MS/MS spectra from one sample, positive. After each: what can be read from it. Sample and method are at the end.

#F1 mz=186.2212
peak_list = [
    (186.2209, 100.0, "C12H28N+ precursor"),
    (130.1577, 49.9, "C8H20N+ loss of C4H8"),
    (57.0701, 49.2, "C4H9+"),
    (74.0966, 22.2, "C4H12N+"),
    (41.0388, 6.7, "C3H5+"),
    (82.0649, 2.6),
    (86.0946, 2.1),
    (141.8609, 2.1),
    (128.1426, 2.0),
    (113.9181, 1.9),
    (125.9562, 1.5),
    (156.0767, 1.3),
    (44.0493, 1.0)
]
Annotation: The ion is C12H28N+. Likely class: Organonitrogen compounds.

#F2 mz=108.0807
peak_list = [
    (108.0804, 100.0, "C7H10N+ precursor"),
    (65.0384, 32.7, "C5H5+ loss of C2H5N"),
    (67.0541, 19.0, "C5H7+ loss of C2H3N"),
    (41.0385, 7.0, "C3H5+ loss of C4H5N"),
    (92.0494, 6.6, "C6H6N+ loss of CH4"),
    (93.0559, 4.8),
    (81.0664, 3.6),
    (80.0485, 3.3, "C5H6N+ loss of C2H4"),
    (79.0540, 2.8, "C6H7+ loss of CH3N"),
    (81.0564, 2.4),
    (78.0327, 2.2),
    (79.0403, 1.3),
    (106.0665, 1.3),
    (53.0385, 1.0),
    (65.0682, 0.6)
]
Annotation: C7H9N, seen as [M+H]+. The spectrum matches 2,6-Dimethylpyridine, Cc1cccc(C)n1 (MSI level 2). Could also be 3,5-Dimethylpyridine (Cc1cncc(C)c1). Compound class: Organoheterocyclic compounds > Pyridines and derivatives.

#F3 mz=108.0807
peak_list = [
    (108.0803, 100.0, "C7H10N+ precursor"),
    (67.0544, 33.1, "C5H7+ loss of C2H3N"),
    (92.0483, 18.8, "C6H6N+ loss of CH4"),
    (41.0382, 14.4, "C3H5+ loss of C4H5N"),
    (65.0387, 13.8, "C5H5+ loss of C2H5N"),
    (80.0489, 11.7, "C5H6N+ loss of C2H4"),
    (42.0345, 8.7, "C2H4N+ loss of C5H6"),
    (81.0574, 3.2),
    (53.0381, 2.6, "C4H5+ loss of C3H5N"),
    (80.0355, 2.2),
    (66.9308, 2.0),
    (54.0341, 1.5, "C3H4N+ loss of C4H6"),
    (93.0562, 1.3),
    (51.0218, 0.8),
    (67.0856, 0.6)
]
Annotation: The ion is C7H10N+. Likely class: Pyridines and derivatives.

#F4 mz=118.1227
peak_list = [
    (44.0500, 100.0, "C2H6N+ loss of C4H10O"),
    (72.0808, 75.3, "C4H10N+ loss of C2H6O"),
    (45.0341, 69.2, "C2H5O+ loss of C4H11N"),
    (100.1121, 49.8, "C6H14N+ loss of H2O"),
    (118.1227, 39.0, "C6H16NO+ precursor"),
    (74.0966, 30.9, "C4H12N+ loss of C2H4O"),
    (59.0734, 16.4),
    (46.0652, 15.0, "C2H8N+ loss of C4H8O"),
    (58.0661, 12.8),
    (72.9371, 5.3),
    (42.0342, 4.3),
    (67.9345, 2.9),
    (55.9349, 2.8),
    (89.9310, 2.7),
    (68.9332, 2.7),
    (70.0653, 2.6, "C4H8N+ loss of C2H8O"),
    (53.9376, 2.0),
    (88.0742, 2.0)
]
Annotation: [M+H]+, C6H15NO, CCN(CC)CCO, N,N-Diethylethanolamine [level 2]. Belongs to Organonitrogen compounds.

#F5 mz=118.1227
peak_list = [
    (44.0500, 100.0, "C2H6N+ loss of C4H10O"),
    (72.0812, 50.2, "C4H10N+ loss of C2H6O"),
    (100.1118, 41.7, "C6H14N+ loss of H2O"),
    (45.0338, 34.7, "C2H5O+ loss of C4H11N"),
    (118.1226, 33.0, "C6H16NO+ precursor"),
    (74.0963, 23.5, "C4H12N+ loss of C2H4O"),
    (58.0652, 22.9, "C3H8N+ loss of C3H8O"),
    (59.0732, 21.0),
    (46.0659, 10.7, "C2H8N+ loss of C4H8O"),
    (76.9317, 5.3),
    (42.0340, 4.3),
    (86.0959, 3.1),
    (57.0579, 2.0),
    (56.9910, 1.7),
    (67.9358, 1.6),
    (71.9288, 1.4),
    (85.0875, 1.0)
]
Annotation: Neutral formula C6H15NO ([M+H]+); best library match N,N-Diethylethanolamine, SMILES CCN(CC)CCO. Compound class: Organonitrogen compounds.

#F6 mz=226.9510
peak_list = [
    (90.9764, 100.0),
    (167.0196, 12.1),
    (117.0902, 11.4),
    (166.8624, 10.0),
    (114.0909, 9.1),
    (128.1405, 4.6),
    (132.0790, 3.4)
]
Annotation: No confident match or formula.

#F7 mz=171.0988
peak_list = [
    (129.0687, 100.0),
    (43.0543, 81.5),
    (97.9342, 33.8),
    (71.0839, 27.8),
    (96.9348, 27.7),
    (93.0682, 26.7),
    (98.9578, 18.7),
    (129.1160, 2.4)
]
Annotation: No confident match or formula.

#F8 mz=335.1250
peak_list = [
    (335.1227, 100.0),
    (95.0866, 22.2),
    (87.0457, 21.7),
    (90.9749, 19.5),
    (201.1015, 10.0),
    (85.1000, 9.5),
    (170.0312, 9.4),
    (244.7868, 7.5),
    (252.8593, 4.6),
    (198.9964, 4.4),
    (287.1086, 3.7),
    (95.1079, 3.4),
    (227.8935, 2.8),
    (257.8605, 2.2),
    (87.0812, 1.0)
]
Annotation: Unassigned.

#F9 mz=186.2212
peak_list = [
    (186.2201, 100.0, "C12H28N+ precursor"),
    (130.1581, 61.3, "C8H20N+ loss of C4H8"),
    (57.0703, 48.0, "C4H9+"),
    (74.0964, 15.2, "C4H12N+"),
    (41.0392, 13.0, "C3H5+"),
    (128.1409, 2.2),
    (126.9454, 1.5),
    (152.9012, 1.4)
]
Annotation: The ion is C12H28N+. Likely class: Organonitrogen compounds.

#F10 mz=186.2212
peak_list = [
    (186.2204, 100.0, "C12H28N+ precursor"),
    (130.1581, 73.7, "C8H20N+ loss of C4H8"),
    (57.0698, 47.8, "C4H9+"),
    (74.0965, 25.5, "C4H12N+"),
    (41.0389, 22.7, "C3H5+"),
    (115.1099, 3.9),
    (84.9595, 2.6),
    (154.8747, 2.6),
    (154.9578, 2.4),
    (128.0619, 1.8),
    (68.9796, 1.6),
    (128.1395, 1.5)
]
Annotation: The ion is C12H28N+. Likely class: Organonitrogen compounds.

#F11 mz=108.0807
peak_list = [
    (108.0804, 100.0, "C7H10N+ precursor"),
    (67.0542, 22.2, "C5H7+ loss of C2H3N"),
    (65.0385, 14.9, "C5H5+ loss of C2H5N"),
    (41.0386, 13.8, "C3H5+ loss of C4H5N"),
    (92.0500, 9.8, "C6H6N+ loss of CH4"),
    (93.0561, 7.2, "C6H7N+•"),
    (106.0641, 5.6),
    (64.0317, 4.3),
    (42.0341, 4.0, "C2H4N+ loss of C5H6"),
    (79.0529, 3.5),
    (66.0481, 2.8),
    (53.0391, 2.6),
    (54.0358, 2.3),
    (81.0579, 1.3),
    (94.8983, 0.9),
    (78.0434, 0.9),
    (80.0457, 0.9)
]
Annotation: Neutral formula C7H9N ([M+H]+); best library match 2,6-Dimethylpyridine, SMILES c1ccc(C)nc1C. Class: Pyridines and derivatives.

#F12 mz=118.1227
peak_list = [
    (44.0500, 100.0, "C2H6N+ loss of C4H10O"),
    (72.0808, 67.3, "C4H10N+ loss of C2H6O"),
    (100.1120, 46.0, "C6H14N+ loss of H2O"),
    (74.0964, 39.2, "C4H12N+ loss of C2H4O"),
    (118.1228, 34.8, "C6H16NO+ precursor"),
    (58.0655, 30.2, "C3H8N+ loss of C3H8O"),
    (45.0342, 30.2, "C2H5O+ loss of C4H11N"),
    (46.0658, 16.5, "C2H8N+ loss of C4H8O"),
    (59.0732, 11.8),
    (76.9334, 5.4),
    (70.0649, 3.6, "C4H8N+ loss of C2H8O"),
    (95.9395, 2.9),
    (116.0558, 2.8),
    (85.9366, 2.4),
    (90.0920, 2.1),
    (42.0332, 1.9),
    (71.9303, 1.8),
    (59.9291, 1.7)
]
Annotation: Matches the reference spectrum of N,N-Diethylethanolamine. Formula C6H15NO, ion [M+H]+, structure CCN(CC)CCO. Compound class: Organonitrogen compounds.

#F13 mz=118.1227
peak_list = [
    (44.0499, 100.0, "C2H6N+ loss of C4H10O"),
    (72.0807, 80.9, "C4H10N+ loss of C2H6O"),
    (100.1121, 73.1, "C6H14N+ loss of H2O"),
    (45.0337, 42.8, "C2H5O+ loss of C4H11N"),
    (58.0655, 29.8, "C3H8N+ loss of C3H8O"),
    (118.1213, 29.5, "C6H16NO+ precursor"),
    (59.0728, 28.7),
    (74.0963, 21.0, "C4H12N+ loss of C2H4O"),
    (72.9364, 6.0),
    (46.0652, 5.4, "C2H8N+ loss of C4H8O"),
    (42.0334, 2.9),
    (70.0653, 2.6, "C4H8N+ loss of C2H8O"),
    (89.9406, 2.4),
    (98.0962, 2.2),
    (67.9343, 2.1),
    (55.9340, 1.8),
    (90.0912, 1.7),
    (73.9377, 1.6)
]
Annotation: [M+H]+, C6H15NO, CCN(CC)CCO, N,N-Diethylethanolamine [level 2]. Class: Organonitrogen compounds.

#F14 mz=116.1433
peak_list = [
    (43.0547, 100.0, "C3H7+ loss of C4H11N"),
    (55.9349, 85.8),
    (46.0646, 23.2, "C2H8N+ loss of C5H10"),
    (57.9342, 16.3),
    (71.0852, 13.3, "C5H11+ loss of C2H7N"),
    (74.9368, 12.8),
    (72.0809, 12.6, "C4H10N+ loss of C3H8"),
    (51.9407, 8.8),
    (44.0479, 8.7),
    (59.9300, 8.7),
    (88.9292, 8.4),
    (71.9285, 7.9),
    (71.9519, 6.0),
    (83.9285, 4.2),
    (60.0436, 3.2),
    (70.9402, 2.5),
    (55.9629, 1.4),
    (87.9428, 1.1)
]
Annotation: Likely formula C7H17N ([M+H]+, ion C7H18N+). Likely class: Organonitrogen compounds.
Ranked candidates for C7H17N [M+H]+: 10% N,N-dimethylpentan-1-amine, CCCCCN(C)C; 90% not listed

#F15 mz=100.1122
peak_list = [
    (44.0497, 100.0, "C2H6N+ loss of C4H8"),
    (72.0807, 56.7, "C4H10N+ loss of C2H4"),
    (71.9287, 47.2),
    (55.0544, 45.9, "C4H7+ loss of C2H7N"),
    (58.0289, 30.4),
    (69.0323, 22.2),
    (72.9370, 12.3),
    (41.0386, 11.4, "C3H5+ loss of C3H9N"),
    (100.1110, 11.1, "C6H14N+ precursor"),
    (70.0651, 9.4, "C4H8N+ loss of C2H6"),
    (42.0353, 6.3),
    (56.0501, 5.4, "C3H6N+ loss of C3H8"),
    (83.0855, 5.2, "C6H11+ loss of NH3"),
    (98.0565, 4.8),
    (45.0336, 3.8),
    (81.9767, 3.7),
    (82.0278, 3.1)
]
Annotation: Likely formula C6H13N ([M+H]+, ion C6H14N+).
Ranked candidates for C6H13N [M+H]+: 13% CC1CCCCN1; 6% Cyclohexylamine, NC1CCCCC1; 3% 2,5-dimethylpyrrolidine, CC1CCC(C)N1; 78% not listed

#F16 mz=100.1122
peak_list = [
    (44.0499, 100.0, "C2H6N+ loss of C4H8"),
    (58.0292, 99.2),
    (55.0544, 85.5, "C4H7+ loss of C2H7N"),
    (71.9297, 38.4),
    (72.0811, 30.3, "C4H10N+ loss of C2H4"),
    (69.0339, 16.8),
    (100.1114, 15.8, "C6H14N+ precursor"),
    (72.9370, 15.2),
    (41.0382, 15.2, "C3H5+ loss of C3H9N"),
    (83.0843, 15.0),
    (82.0654, 7.3),
    (42.0333, 4.7, "C2H4N+ loss of C4H10"),
    (45.0336, 4.1),
    (43.0416, 3.8),
    (98.0585, 3.5),
    (55.9336, 2.8),
    (58.0628, 2.5),
    (82.9370, 2.2)
]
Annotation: Likely formula C6H13N ([M+H]+, ion C6H14N+).
Ranked candidates for C6H13N [M+H]+: 13% CC1CCCCN1; 6% Cyclohexylamine, NC1CCCCC1; 3% 2,5-dimethylpyrrolidine, CC1CCC(C)N1; 78% not listed

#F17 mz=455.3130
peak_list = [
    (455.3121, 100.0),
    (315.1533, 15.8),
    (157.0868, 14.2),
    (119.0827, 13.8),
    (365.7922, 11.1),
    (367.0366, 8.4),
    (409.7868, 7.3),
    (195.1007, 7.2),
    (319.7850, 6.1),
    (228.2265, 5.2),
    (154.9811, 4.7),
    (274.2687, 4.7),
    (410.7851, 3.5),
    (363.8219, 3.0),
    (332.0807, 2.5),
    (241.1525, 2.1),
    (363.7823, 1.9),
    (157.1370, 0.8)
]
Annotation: No annotation.

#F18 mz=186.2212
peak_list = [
    (186.2207, 100.0, "C12H28N+ precursor"),
    (130.1584, 45.2, "C8H20N+ loss of C4H8"),
    (74.0961, 30.5, "C4H12N+"),
    (57.0694, 29.0, "C4H9+"),
    (41.0390, 23.1),
    (44.0494, 4.1),
    (128.1436, 2.7, "C8H18N+ loss of C4H10"),
    (142.1199, 2.3),
    (55.0547, 1.7),
    (86.0942, 1.6),
    (100.9575, 1.3),
    (41.0635, 0.7)
]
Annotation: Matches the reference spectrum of Tributylamine. Formula C12H27N, ion [M+H]+, structure CCCCN(CCCC)CCCC.

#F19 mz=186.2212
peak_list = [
    (186.2208, 100.0, "C12H28N+ precursor"),
    (130.1588, 49.1, "C8H20N+ loss of C4H8"),
    (74.0965, 27.3, "C4H12N+"),
    (57.0696, 27.2, "C4H9+"),
    (41.0382, 6.1, "C3H5+"),
    (86.0964, 2.4, "C5H12N+"),
    (68.9354, 2.4),
    (98.9594, 2.3)
]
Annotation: The ion is C12H28N+. Likely class: Organonitrogen compounds.

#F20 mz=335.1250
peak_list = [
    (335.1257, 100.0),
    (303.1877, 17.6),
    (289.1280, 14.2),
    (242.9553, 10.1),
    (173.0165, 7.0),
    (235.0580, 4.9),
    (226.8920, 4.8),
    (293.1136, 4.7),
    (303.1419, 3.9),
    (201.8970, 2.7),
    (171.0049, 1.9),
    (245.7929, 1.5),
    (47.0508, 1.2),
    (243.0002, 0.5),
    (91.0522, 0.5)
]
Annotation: No annotation.

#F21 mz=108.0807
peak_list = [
    (108.0798, 100.0, "C7H10N+ precursor"),
    (67.0539, 31.8, "C5H7+ loss of C2H3N"),
    (65.0386, 23.2, "C5H5+ loss of C2H5N"),
    (41.0388, 14.9, "C3H5+ loss of C4H5N"),
    (80.0484, 10.9, "C5H6N+ loss of C2H4"),
    (92.0492, 8.2, "C6H6N+ loss of CH4"),
    (93.0558, 5.0),
    (46.0361, 2.3),
    (82.0673, 2.1),
    (66.0448, 1.8),
    (78.0409, 1.7),
    (81.0560, 1.4),
    (65.0699, 0.6)
]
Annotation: 2,6-Dimethylpyridine, C7H9N, [M+H]+, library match (level 2). SMILES Cc1cccc(C)n1. Belongs to Organoheterocyclic compounds > Pyridines and derivatives.

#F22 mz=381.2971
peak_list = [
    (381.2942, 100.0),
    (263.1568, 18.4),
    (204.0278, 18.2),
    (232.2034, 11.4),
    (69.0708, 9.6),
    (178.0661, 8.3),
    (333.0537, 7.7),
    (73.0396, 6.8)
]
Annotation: Not annotated.

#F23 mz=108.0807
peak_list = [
    (108.0796, 100.0, "C7H10N+ precursor"),
    (67.0543, 25.1, "C5H7+ loss of C2H3N"),
    (41.0385, 14.2, "C3H5+ loss of C4H5N"),
    (65.0390, 7.7, "C5H5+ loss of C2H5N"),
    (92.0485, 7.3, "C6H6N+ loss of CH4"),
    (93.0563, 6.7, "C6H7N+•"),
    (80.0485, 5.4, "C5H6N+ loss of C2H4"),
    (42.0333, 5.3, "C2H4N+ loss of C5H6"),
    (81.0570, 3.8),
    (91.0527, 2.3),
    (55.0403, 1.9),
    (106.0643, 1.3),
    (53.0258, 0.7),
    (93.0037, 0.5)
]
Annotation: [M+H]+, C7H9N, Cc1cccc(C)n1, 2,6-Dimethylpyridine [level 2]. Compound class: Organoheterocyclic compounds > Pyridines and derivatives.

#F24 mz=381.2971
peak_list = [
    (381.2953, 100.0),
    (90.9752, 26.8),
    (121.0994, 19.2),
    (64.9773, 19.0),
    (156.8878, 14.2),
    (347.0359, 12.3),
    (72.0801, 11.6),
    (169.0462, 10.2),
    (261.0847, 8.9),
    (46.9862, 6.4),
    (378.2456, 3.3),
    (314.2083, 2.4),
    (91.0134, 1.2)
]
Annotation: Unknown.

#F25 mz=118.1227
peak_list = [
    (44.0500, 100.0, "C2H6N+ loss of C4H10O"),
    (72.0811, 73.1, "C4H10N+ loss of C2H6O"),
    (100.1115, 41.9, "C6H14N+ loss of H2O"),
    (45.0342, 33.0, "C2H5O+ loss of C4H11N"),
    (74.0967, 33.0, "C4H12N+ loss of C2H4O"),
    (58.0657, 28.0, "C3H8N+ loss of C3H8O"),
    (118.1220, 17.7, "C6H16NO+ precursor"),
    (59.0727, 11.8),
    (46.0646, 3.5, "C2H8N+ loss of C4H8O"),
    (42.0340, 3.0),
    (90.0918, 3.0),
    (67.9350, 2.6),
    (59.0895, 2.2),
    (71.9296, 2.1),
    (43.0171, 2.0),
    (70.0654, 1.8, "C4H8N+ loss of C2H8O"),
    (85.9438, 1.4),
    (58.9418, 1.4)
]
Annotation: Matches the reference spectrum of N,N-Diethylethanolamine. Formula C6H15NO, ion [M+H]+, structure CCN(CC)CCO. Compound class: Organic nitrogen compounds > Organonitrogen compounds.

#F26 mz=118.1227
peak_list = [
    (44.0497, 100.0, "C2H6N+ loss of C4H10O"),
    (72.0804, 55.2, "C4H10N+ loss of C2H6O"),
    (100.1115, 49.3, "C6H14N+ loss of H2O"),
    (45.0338, 49.2, "C2H5O+ loss of C4H11N"),
    (74.0962, 31.5, "C4H12N+ loss of C2H4O"),
    (58.0651, 29.9, "C3H8N+ loss of C3H8O"),
    (59.0728, 25.0),
    (118.1219, 22.9, "C6H16NO+ precursor"),
    (46.0648, 10.9, "C2H8N+ loss of C4H8O"),
    (70.0653, 3.6, "C4H8N+ loss of C2H8O"),
    (42.0339, 3.0),
    (67.9340, 2.9),
    (56.0490, 2.2, "C3H6N+ loss of C3H10O"),
    (57.9334, 2.0),
    (68.9347, 1.6),
    (72.9352, 1.5),
    (88.0726, 1.3),
    (61.9251, 1.3)
]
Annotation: [M+H]+ of N,N-Diethylethanolamine (C6H15NO); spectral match. CCN(CC)CCO. (Organic nitrogen compounds > Organonitrogen compounds).

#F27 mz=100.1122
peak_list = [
    (44.0499, 100.0, "C2H6N+ loss of C4H8"),
    (55.0543, 71.6, "C4H7+ loss of C2H7N"),
    (58.0291, 71.0),
    (72.0811, 60.9, "C4H10N+ loss of C2H4"),
    (71.9287, 48.0),
    (69.0337, 24.5),
    (100.1116, 18.2, "C6H14N+ precursor"),
    (41.0385, 18.1, "C3H5+ loss of C3H9N"),
    (72.9366, 14.3),
    (98.0590, 10.9),
    (83.0115, 10.3),
    (82.0636, 9.9),
    (71.9520, 7.6),
    (55.9462, 7.6),
    (83.0850, 6.1, "C6H11+ loss of NH3"),
    (55.9334, 5.9),
    (57.9343, 5.4),
    (58.9532, 4.4)
]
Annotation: Likely formula C6H13N ([M+H]+, ion C6H14N+).
Ranked candidates for C6H13N [M+H]+: 13% CC1CCCCN1; 6% Cyclohexylamine, NC1CCCCC1; 3% 2,5-dimethylpyrrolidine, CC1CCC(C)N1; 78% not listed

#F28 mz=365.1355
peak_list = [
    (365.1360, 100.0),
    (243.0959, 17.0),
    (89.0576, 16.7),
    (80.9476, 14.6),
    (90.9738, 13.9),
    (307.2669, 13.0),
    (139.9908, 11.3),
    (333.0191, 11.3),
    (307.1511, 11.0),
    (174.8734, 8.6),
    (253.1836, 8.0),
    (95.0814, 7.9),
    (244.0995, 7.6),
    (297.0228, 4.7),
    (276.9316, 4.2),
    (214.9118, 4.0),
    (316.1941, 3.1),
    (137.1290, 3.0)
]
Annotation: Unknown.

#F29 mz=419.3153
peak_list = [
    (149.0227, 100.0, "C8H5O3+"),
    (71.0853, 96.5, "C5H11+"),
    (85.1012, 68.2, "C6H13+"),
    (57.0693, 51.1, "C4H9+"),
    (43.0544, 31.3, "C3H7+"),
    (141.0695, 13.3),
    (387.8651, 10.9),
    (73.0289, 9.8),
    (90.9765, 8.3),
    (76.9968, 7.6),
    (202.9228, 7.6),
    (79.9615, 7.2),
    (266.9979, 5.8),
    (89.0607, 5.4),
    (302.1821, 4.3),
    (313.8081, 3.8),
    (387.9023, 3.4),
    (95.0856, 3.2)
]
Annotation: Putatively Bis(3,5,5-trimethylhexyl) phthalate (C26H42O4, [M+H]+): CC(CCOC(=O)c1ccccc1C(=O)OCCC(C)CC(C)(C)C)CC(C)(C)C The spectrum does not separate it from Maxacalcitol (C=C1C(=CC=C2CCCC3(C)C2CCC3C(C)OCCC(C)(C)O)CC(O)CC1O).

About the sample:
Organism: Homo sapiens
MS platform: 6545 Q-TOF LC/MS
Title: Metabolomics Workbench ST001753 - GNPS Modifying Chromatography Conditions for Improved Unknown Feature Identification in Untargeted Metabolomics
